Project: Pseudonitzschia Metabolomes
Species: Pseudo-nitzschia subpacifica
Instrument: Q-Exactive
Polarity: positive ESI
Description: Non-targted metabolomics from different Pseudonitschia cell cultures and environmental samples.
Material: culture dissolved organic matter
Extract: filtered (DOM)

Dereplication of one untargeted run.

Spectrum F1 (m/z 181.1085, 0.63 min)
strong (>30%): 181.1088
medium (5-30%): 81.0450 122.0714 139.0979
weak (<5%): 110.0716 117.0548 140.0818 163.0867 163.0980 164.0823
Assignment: The ion is C8H13N4O+. Confidence 1.00.

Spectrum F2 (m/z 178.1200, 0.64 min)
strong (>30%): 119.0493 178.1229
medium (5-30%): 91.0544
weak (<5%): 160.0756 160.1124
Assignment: Fragments: 119.0493 C8H7O+, 91.0544 C7H7+. The ion is C11H16NO+. Confidence 0.92.

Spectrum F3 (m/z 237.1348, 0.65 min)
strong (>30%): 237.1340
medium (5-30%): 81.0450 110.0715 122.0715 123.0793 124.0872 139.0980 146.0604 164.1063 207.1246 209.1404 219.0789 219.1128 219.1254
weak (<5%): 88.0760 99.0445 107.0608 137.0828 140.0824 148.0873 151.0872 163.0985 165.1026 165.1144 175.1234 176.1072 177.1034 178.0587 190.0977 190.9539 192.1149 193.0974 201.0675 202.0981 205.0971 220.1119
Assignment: The ion is C11H17N4O2+. Confidence 0.94.

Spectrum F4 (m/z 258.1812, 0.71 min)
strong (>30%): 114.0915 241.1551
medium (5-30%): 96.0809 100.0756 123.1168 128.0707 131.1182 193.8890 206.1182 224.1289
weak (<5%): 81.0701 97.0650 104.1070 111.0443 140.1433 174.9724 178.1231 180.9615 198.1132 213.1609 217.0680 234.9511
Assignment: Assigned ions: 241.1551 C12H21N2O3+, 128.0707 C6H10NO2+, 114.0915 C6H12NO+, 96.0809 C6H10N+. Ion C12H24N3O3+, likely [M+H]+ of C12H23N3O3; structure open. Class: Fatty Acyls. Confidence 0.96.
Ranked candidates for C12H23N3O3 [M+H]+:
18% NC(=O)CCCCCNC(=O)CCCCC(N)=O (in silico)
82% none of these

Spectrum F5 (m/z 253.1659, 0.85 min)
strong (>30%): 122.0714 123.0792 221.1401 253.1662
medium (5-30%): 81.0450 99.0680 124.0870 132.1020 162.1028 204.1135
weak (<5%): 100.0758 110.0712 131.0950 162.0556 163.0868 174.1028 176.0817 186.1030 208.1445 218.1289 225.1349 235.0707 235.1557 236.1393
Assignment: Assigned ions: 204.1135 C11H14N3O+, 124.0870 C6H10N3+, 122.0714 C6H8N3+, 81.0450 C4H5N2+. The ion is C12H21N4O2+. Confidence 0.99.
